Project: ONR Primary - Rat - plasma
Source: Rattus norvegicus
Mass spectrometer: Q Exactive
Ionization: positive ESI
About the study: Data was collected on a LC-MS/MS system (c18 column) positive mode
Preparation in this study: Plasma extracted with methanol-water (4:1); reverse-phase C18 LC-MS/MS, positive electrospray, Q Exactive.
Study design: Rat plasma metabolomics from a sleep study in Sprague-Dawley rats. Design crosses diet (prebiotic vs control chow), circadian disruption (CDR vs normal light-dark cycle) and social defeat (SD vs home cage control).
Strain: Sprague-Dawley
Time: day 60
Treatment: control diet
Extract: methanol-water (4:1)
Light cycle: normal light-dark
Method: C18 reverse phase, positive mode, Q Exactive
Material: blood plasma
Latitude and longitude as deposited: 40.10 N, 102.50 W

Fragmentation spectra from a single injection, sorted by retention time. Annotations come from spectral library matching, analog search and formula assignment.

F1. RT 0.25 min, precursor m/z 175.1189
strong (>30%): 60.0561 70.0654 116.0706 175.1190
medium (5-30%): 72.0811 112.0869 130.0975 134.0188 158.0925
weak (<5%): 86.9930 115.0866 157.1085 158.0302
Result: [M+H]+ of Arginine (C6H14N4O2); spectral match. N=C(N)NCCCC(N)C(=O)O. Class: Organic acids and derivatives > Carboxylic acids and derivatives.
Annotated peaks: 70.0654 = C4H8N+; 72.0811 = C4H10N+; 112.0869 = C5H10N3+; 115.0866 = C5H11N2O+; 116.0706 = C5H10NO2+ from *CCCC(N)C(=O)O; 130.0975 = C5H12N3O+; 157.1085 = C6H13N4O+; 158.0925 = C6H12N3O2+; 175.1190 = precursor

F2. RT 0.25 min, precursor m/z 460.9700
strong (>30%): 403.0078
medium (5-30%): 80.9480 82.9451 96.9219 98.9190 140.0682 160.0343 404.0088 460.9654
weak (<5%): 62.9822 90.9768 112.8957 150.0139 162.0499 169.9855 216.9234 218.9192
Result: Not annotated.

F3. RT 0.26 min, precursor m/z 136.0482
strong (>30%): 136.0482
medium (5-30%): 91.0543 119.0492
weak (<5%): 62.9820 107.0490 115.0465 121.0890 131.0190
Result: Unassigned.

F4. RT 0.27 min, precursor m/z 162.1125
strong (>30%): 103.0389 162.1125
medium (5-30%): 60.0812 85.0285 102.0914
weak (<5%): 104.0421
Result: Composition C7H16NO3+; not identified further. Estimated probability 1.00.
Annotated peaks: 60.0812 = C3H10N+; 85.0285 = C4H5O2+; 102.0914 = C5H12NO+; 103.0389 = C4H7O3+; 162.1125 = precursor

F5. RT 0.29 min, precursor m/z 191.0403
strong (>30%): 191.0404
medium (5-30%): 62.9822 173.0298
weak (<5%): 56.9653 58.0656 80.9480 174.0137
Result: Unassigned.

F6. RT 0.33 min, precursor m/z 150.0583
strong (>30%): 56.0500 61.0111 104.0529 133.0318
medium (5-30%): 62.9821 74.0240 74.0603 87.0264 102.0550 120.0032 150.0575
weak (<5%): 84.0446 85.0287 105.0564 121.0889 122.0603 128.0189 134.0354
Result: Methionine, C5H11NO2S, [M+H]+, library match (level 2). SMILES CSCCC(N)C(=O)O. (Organic acids and derivatives > Carboxylic acids and derivatives).
Annotated peaks: 56.0500 = C3H6N+; 61.0111 = C2H5S+; 74.0240 = C2H4NO2+; 74.0603 = C3H8NO+; 84.0446 = C4H6NO+; 85.0287 = C4H5O2+; 87.0264 = C4H7S+; 102.0550 = C4H8NO2+; 104.0529 = C4H10NS+; 133.0318 = C5H9O2S+; 150.0575 = precursor

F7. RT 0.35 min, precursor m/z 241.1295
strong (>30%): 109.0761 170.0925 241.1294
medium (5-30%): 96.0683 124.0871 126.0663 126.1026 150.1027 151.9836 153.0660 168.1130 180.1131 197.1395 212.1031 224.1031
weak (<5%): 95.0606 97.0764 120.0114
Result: C10H16N4O3, seen as [M+H]+. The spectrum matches Anserine, Cn1cncc1CC(N=C(O)CCN)C(=O)O (MSI level 2). Belongs to Organic acids and derivatives > Peptidomimetics.
Annotated peaks: 95.0606 = C5H7N2+ from *Cc1cncn1C; 97.0764 = C5H9N2+ from *Cc1cncn1C; 109.0761 = C6H9N2+; 124.0871 = C6H10N3+; 126.1026 = C6H12N3+; 150.1027 = C8H12N3+; 153.0660 = C7H9N2O2+ from *C(Cc1cncn1C)C(=O)O; 168.1130 = C8H14N3O+; 170.0925 = C7H12N3O2+; 180.1131 = C9H14N3O+; 197.1395 = C9H17N4O+; 212.1031 = C9H14N3O3+; 224.1031 = C10H14N3O3+; 241.1294 = precursor

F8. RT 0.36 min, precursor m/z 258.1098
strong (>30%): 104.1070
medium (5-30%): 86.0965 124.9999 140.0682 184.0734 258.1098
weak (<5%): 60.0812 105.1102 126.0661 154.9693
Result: [M]+, C8H21NO6P, C[N+](C)(C)CCOP(=O)(O)OCC(O)CO, Glycero-3-phosphocholine [level 2]. Class: Lipids and lipid-like molecules > Glycerophospholipids.
Annotated peaks: 60.0812 = C3H10N+; 86.0965 = C5H12N+; 104.1070 = C5H14NO+; 124.9999 = C2H6O4P+; 184.0734 = C5H15NO4P+; 258.1098 = precursor

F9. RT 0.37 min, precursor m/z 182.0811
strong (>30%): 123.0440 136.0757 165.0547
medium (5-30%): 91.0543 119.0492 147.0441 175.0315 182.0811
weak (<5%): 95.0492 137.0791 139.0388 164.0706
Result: Level 2: Tyrosine | C9H11NO3 | [M+H]+ | NC(Cc1ccc(O)cc1)C(=O)O. Belongs to Organic acids and derivatives > Carboxylic acids and derivatives.
Annotated peaks: 91.0543 = C7H7+; 95.0492 = C6H7O+; 119.0492 = C8H7O+; 123.0440 = C7H7O2+; 136.0757 = C8H10NO+; 147.0441 = C9H7O2+; 165.0547 = C9H9O3+; 182.0811 = precursor

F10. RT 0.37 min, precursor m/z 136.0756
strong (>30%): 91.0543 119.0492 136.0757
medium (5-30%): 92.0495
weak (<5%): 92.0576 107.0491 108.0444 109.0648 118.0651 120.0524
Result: Composition C8H10NO+; not identified further. May be an in-source fragment. Estimated probability 1.00.
Annotated peaks: 91.0543 = C7H7+; 92.0495 = C6H6N+; 119.0492 = C8H7O+; 136.0757 = precursor

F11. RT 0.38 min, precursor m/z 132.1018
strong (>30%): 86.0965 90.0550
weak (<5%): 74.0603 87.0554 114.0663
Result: Composition C6H14NO2+; not identified further. Likely class: Carboxylic acids and derivatives. Estimated probability 1.00.
Annotated peaks: 86.0965 = C5H12N+; 90.0550 = C3H8NO2+

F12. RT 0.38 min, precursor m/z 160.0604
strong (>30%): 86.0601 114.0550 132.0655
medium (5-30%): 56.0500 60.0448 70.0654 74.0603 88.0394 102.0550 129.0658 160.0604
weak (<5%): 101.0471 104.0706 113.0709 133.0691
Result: Composition C6H10NO4+; not identified further. Likely class: Carboxylic acids and derivatives. May be an in-source fragment. Estimated probability 1.00.
Annotated peaks: 56.0500 = C3H6N+; 60.0448 = C2H6NO+; 70.0654 = C4H8N+; 74.0603 = C3H8NO+; 86.0601 = C4H8NO+; 88.0394 = C3H6NO2+; 102.0550 = C4H8NO2+; 104.0706 = C4H10NO2+; 114.0550 = C5H8NO2+; 132.0655 = C5H10NO3+; 160.0604 = precursor

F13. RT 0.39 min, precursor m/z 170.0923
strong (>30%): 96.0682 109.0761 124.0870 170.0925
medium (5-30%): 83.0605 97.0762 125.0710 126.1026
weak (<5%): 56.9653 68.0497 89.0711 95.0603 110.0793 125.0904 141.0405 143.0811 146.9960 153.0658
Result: Level 2: 3-methylhistidine | C7H11N3O2 | [M+H]+ | Cn1cncc1CC(N)C(=O)O The spectrum does not separate it from 1-Methyl-L-histidine (Cn1cnc(CC(N)C(=O)O)c1). (Carboxylic acids and derivatives) Possibly an in-source product of F7.
Annotated peaks: 68.0497 = C4H6N+; 83.0605 = C4H7N2+; 95.0603 = C5H7N2+; 97.0762 = C5H9N2+; 109.0761 = C6H9N2+; 124.0870 = C6H10N3+; 125.0710 = C6H9N2O+; 126.1026 = C6H12N3+; 153.0658 = C7H9N2O2+; 170.0925 = precursor

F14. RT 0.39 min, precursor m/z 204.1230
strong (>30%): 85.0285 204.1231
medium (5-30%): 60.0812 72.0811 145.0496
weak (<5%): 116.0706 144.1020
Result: [M]+, C9H18NO4, CC(=O)OC(CC(=O)O)C[N+](C)(C)C, Acetylcarnitine [level 2] Shorthand CAR 2:0. Compound class: Lipids and lipid-like molecules / Fatty Acyls.
Annotated peaks: 60.0812 = C3H10N+ protonated trimethylamine; 85.0285 = C4H5O2+ acylcarnitine marker; 144.1020 = C7H14NO2+; 145.0496 = C6H9O4+ from *CC(CC(=O)O)OC(C)=O; 204.1231 = precursor

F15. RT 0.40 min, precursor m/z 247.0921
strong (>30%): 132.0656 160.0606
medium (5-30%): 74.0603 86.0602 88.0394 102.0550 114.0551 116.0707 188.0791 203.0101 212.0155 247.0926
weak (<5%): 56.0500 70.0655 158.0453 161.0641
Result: Composition C9H15N2O6+; not identified further. Likely class: Carboxylic acids and derivatives. Estimated probability 1.00.
Ranked candidates: O=C(O)CN(CO)CCN(CC(=O)O)CC(=O)O as [M+H-H2O]+, p=0.17; C=[N+](CCN(CC(=O)O)CC(=O)O)CC(=O)O as [M]+, p=0.06; something else, p=0.77
Annotated peaks: 74.0603 = C3H8NO+; 86.0602 = C4H8NO+; 88.0394 = C3H6NO2+; 102.0550 = C4H8NO2+; 114.0551 = C5H8NO2+; 116.0707 = C5H10NO2+; 132.0656 = C5H10NO3+; 160.0606 = C6H10NO4+; 247.0926 = precursor

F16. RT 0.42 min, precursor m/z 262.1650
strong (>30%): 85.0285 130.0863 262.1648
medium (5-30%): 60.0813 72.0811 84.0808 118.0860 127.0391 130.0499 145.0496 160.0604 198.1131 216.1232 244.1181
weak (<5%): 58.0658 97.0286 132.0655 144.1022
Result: [M+H]+ of CAR 5:0;O, C12H23NO5 (rule-based lipid annotation).
Annotated peaks: 58.0658 = C3H8N+; 60.0813 = C3H10N+; 72.0811 = C4H10N+; 84.0808 = C5H10N+; 85.0285 = C4H5O2+; 118.0860 = C5H12NO2+; 127.0391 = C6H7O3+; 130.0499 = C5H8NO3+; 130.0863 = C6H12NO2+; 132.0655 = C5H10NO3+; 144.1022 = C7H14NO2+; 145.0496 = C6H9O4+; 160.0604 = C6H10NO4+; 198.1131 = C10H16NO3+; 216.1232 = C10H18NO4+; 262.1648 = precursor

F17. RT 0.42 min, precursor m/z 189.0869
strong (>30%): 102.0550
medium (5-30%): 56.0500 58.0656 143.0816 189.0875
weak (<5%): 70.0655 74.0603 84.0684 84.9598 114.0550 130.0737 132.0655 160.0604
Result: Composition C7H13N2O4+; not identified further. Likely class: Carboxylic acids and derivatives. May be an in-source fragment. Estimated probability 1.00.
Annotated peaks: 56.0500 = C3H6N+; 58.0656 = C3H8N+; 70.0655 = C4H8N+; 102.0550 = C4H8NO2+; 114.0550 = C5H8NO2+; 143.0816 = C6H11N2O2+; 189.0875 = precursor

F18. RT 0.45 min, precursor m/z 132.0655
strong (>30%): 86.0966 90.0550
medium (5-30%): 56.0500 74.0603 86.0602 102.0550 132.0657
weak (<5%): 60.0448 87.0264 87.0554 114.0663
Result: Composition C5H10NO3+; not identified further. Likely class: Carboxylic acids and derivatives. May be an in-source fragment. Estimated probability 1.00.
Annotated peaks: 56.0500 = C3H6N+; 74.0603 = C3H8NO+; 86.0602 = C4H8NO+; 90.0550 = C3H8NO2+; 102.0550 = C4H8NO2+; 132.0657 = precursor

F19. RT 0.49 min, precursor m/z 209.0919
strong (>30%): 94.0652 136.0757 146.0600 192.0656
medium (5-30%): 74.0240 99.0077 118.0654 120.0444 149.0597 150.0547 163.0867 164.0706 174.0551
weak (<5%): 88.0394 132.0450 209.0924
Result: C10H12N2O3, seen as [M+H]+. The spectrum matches Kynurenine, Nc1ccccc1C(=O)CC(N)C(=O)O (MSI level 2). (Organic oxygen compounds > Organooxygen compounds).
Annotated peaks: 74.0240 = C2H4NO2+; 88.0394 = C3H6NO2+; 94.0652 = C6H8N+ from *c1ccccc1N; 99.0077 = C4H3O3+; 118.0654 = C8H8N+; 120.0444 = C7H6NO+ from *C(=O)c1ccccc1N; 132.0450 = C8H6NO+; 136.0757 = C8H10NO+ from *CC(=O)c1ccccc1N; 146.0600 = C9H8NO+; 150.0547 = C8H8NO2+; 163.0867 = C9H11N2O+; 164.0706 = C9H10NO2+; 174.0551 = C10H8NO2+; 192.0656 = C10H10NO3+; 209.0924 = precursor

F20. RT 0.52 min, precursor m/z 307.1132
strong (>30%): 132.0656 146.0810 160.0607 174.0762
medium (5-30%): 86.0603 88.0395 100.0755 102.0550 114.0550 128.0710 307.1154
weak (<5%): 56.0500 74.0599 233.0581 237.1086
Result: C11H19N2O8+; most likely C11H18N2O8 as [M+H]+. No structure assigned. Likely class: Carboxylic acids and derivatives. Estimated probability 1.00.
Ranked candidates for C11H18N2O8 [M+H]+: CC(C(=O)O)N(CCN(CC(=O)O)CC(=O)O)CC(=O)O, p=0.14; COC(=O)CN(CCN(CC(=O)O)CC(=O)O)CC(=O)O (in silico), p=0.04; CC(CN(CC(=O)O)CC(=O)O)N(CC(=O)O)CC(=O)O, p=0.03; something else, p=0.79
Annotated peaks: 56.0500 = C3H6N+; 74.0599 = C3H8NO+; 86.0603 = C4H8NO+; 88.0395 = C3H6NO2+; 100.0755 = C5H10NO+; 102.0550 = C4H8NO2+; 114.0550 = C5H8NO2+; 128.0710 = C6H10NO2+; 132.0656 = C5H10NO3+; 146.0810 = C6H12NO3+; 160.0607 = C6H10NO4+; 174.0762 = C7H12NO4+; 237.1086 = C8H17N2O6+; 307.1154 = precursor

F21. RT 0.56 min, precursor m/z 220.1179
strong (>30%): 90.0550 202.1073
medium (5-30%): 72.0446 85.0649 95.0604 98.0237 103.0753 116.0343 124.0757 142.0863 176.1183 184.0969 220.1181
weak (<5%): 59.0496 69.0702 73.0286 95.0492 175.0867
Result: Neutral formula C9H17NO5 ([M+H]+); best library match pantothenic acid, SMILES CC(C)(CO)C(O)C(=O)NCCC(=O)O. Compound class: Organooxygen compounds.
Annotated peaks: 59.0496 = C3H7O+; 69.0702 = C5H9+; 72.0446 = C3H6NO+; 73.0286 = C3H5O2+; 85.0649 = C5H9O+; 90.0550 = C3H8NO2+; 95.0492 = C6H7O+; 98.0237 = C4H4NO2+; 103.0753 = C5H11O2+ from *C(O)C(C)(C)CO; 116.0343 = C4H6NO3+ from *C(=O)NCCC(=O)O; 124.0757 = C7H10NO+; 142.0863 = C7H12NO2+; 184.0969 = C9H14NO3+; 202.1073 = C9H16NO4+; 220.1181 = precursor

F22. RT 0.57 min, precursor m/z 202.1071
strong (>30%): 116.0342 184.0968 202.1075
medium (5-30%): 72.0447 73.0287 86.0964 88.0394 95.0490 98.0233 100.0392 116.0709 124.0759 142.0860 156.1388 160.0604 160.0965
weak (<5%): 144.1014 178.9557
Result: Composition C9H16NO4+; not identified further. Likely class: Organooxygen compounds. Estimated probability 1.00.
Annotated peaks: 72.0447 = C3H6NO+; 73.0287 = C3H5O2+; 86.0964 = C5H12N+; 88.0394 = C3H6NO2+; 95.0490 = C6H7O+; 98.0233 = C4H4NO2+; 100.0392 = C4H6NO2+; 116.0342 = C4H6NO3+; 116.0709 = C5H10NO2+; 124.0759 = C7H10NO+; 142.0860 = C7H12NO2+; 144.1014 = C7H14NO2+; 160.0604 = C6H10NO4+; 160.0965 = C7H14NO3+; 184.0968 = C9H14NO3+; 202.1075 = precursor

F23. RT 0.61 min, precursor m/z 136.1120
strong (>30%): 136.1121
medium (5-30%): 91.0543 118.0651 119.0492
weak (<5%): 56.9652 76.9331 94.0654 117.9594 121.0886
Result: Composition C9H14N+; not identified further. Estimated probability 1.00.
Annotated peaks: 91.0543 = C7H7+; 94.0654 = C6H8N+; 121.0886 = C8H11N+•; 136.1121 = precursor

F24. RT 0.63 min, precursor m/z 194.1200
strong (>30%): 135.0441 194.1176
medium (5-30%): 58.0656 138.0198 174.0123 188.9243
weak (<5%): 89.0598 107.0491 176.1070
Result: C11H16NO2+; most likely C11H15NO2 as [M+H]+. No structure assigned. Estimated probability 0.91.
Ranked candidates for C11H15NO2 [M+H]+: Butyl 4-aminobenzoate, CCCCOC(=O)c1ccc(N)cc1, p=0.17; something else, p=0.83
Annotated peaks: 58.0656 = C3H8N+; 107.0491 = C7H7O+; 135.0441 = C8H7O2+; 194.1176 = precursor

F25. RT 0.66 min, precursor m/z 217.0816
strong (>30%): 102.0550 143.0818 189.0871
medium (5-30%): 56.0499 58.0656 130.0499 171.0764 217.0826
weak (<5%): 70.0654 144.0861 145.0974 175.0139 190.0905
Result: C8H13N2O5+; most likely C8H12N2O5 as [M+H]+. No structure assigned. Likely class: Carboxylic acids and derivatives. Estimated probability 0.80.
Ranked candidates: 2-[4-(carboxymethyl)-3-oxopiperazin-1-yl]acetic acid, O=C(O)CN1CCN(CC(=O)O)C(=O)C1 as [M+H]+, p=0.29; Ethylenediaminetriacetic acid, O=C(O)CNCCN(CC(=O)O)CC(=O)O as [M+H-H2O]+, p=0.18; something else, p=0.53
Annotated peaks: 56.0499 = C3H6N+; 58.0656 = C3H8N+; 70.0654 = C4H8N+; 102.0550 = C4H8NO2+; 130.0499 = C5H8NO3+; 143.0818 = C6H11N2O2+; 171.0764 = C7H11N2O3+; 189.0871 = C7H13N2O4+; 217.0826 = precursor

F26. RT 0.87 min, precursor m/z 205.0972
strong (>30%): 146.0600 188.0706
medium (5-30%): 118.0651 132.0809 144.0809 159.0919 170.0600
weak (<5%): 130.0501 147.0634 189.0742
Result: Neutral formula C11H12N2O2 ([M+H]+); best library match Tryptophan, SMILES NC(Cc1c[nH]c2ccccc12)C(=O)O. Ambiguous: O=C(O)CNCc1c[nH]c2ccccc12 fits too. Compound class: Organoheterocyclic compounds / Indoles and derivatives.
Annotated peaks: 118.0651 = C8H8N+; 132.0809 = C9H10N+; 144.0809 = C10H10N+; 146.0600 = C9H8NO+; 159.0919 = C10H11N2+; 170.0600 = C11H8NO+; 188.0706 = C11H10NO2+

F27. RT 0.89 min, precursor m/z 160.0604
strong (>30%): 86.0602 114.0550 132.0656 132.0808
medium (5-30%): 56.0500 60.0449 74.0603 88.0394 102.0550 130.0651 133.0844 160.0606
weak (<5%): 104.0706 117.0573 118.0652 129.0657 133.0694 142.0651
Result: Composition C6H10NO4+; not identified further. Likely class: Carboxylic acids and derivatives. May be an in-source fragment. Estimated probability 0.99.
Annotated peaks: 56.0500 = C3H6N+; 60.0449 = C2H6NO+; 74.0603 = C3H8NO+; 86.0602 = C4H8NO+; 88.0394 = C3H6NO2+; 102.0550 = C4H8NO2+; 104.0706 = C4H10NO2+; 114.0550 = C5H8NO2+; 132.0656 = C5H10NO3+; 160.0606 = precursor

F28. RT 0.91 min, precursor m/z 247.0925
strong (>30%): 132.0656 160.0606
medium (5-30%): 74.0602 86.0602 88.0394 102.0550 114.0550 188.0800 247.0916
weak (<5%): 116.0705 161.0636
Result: Composition C9H15N2O6+; not identified further. Likely class: Carboxylic acids and derivatives. Estimated probability 1.00.
Ranked candidates: O=C(O)CN(CO)CCN(CC(=O)O)CC(=O)O as [M+H-H2O]+, p=0.17; C=[N+](CCN(CC(=O)O)CC(=O)O)CC(=O)O as [M]+, p=0.06; something else, p=0.77
Annotated peaks: 74.0602 = C3H8NO+; 86.0602 = C4H8NO+; 88.0394 = C3H6NO2+; 102.0550 = C4H8NO2+; 114.0550 = C5H8NO2+; 132.0656 = C5H10NO3+; 160.0606 = C6H10NO4+; 247.0916 = precursor

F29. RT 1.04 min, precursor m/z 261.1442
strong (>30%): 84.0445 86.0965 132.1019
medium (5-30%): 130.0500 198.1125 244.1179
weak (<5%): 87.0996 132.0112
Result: [M+H]+, C11H20N2O5, CC(C)CC(NC(=O)CCC(N)C(=O)O)C(=O)O, gamma-Glutamylleucine [level 2] Regioisomers cannot be ruled out by MS2. (Organic acids and derivatives > Carboxylic acids and derivatives).
Annotated peaks: 84.0445 = C4H6NO+; 86.0965 = C5H12N+; 130.0500 = C5H8NO3+; 132.1019 = C6H14NO2+; 198.1125 = C10H16NO3+; 244.1179 = C11H18NO5+
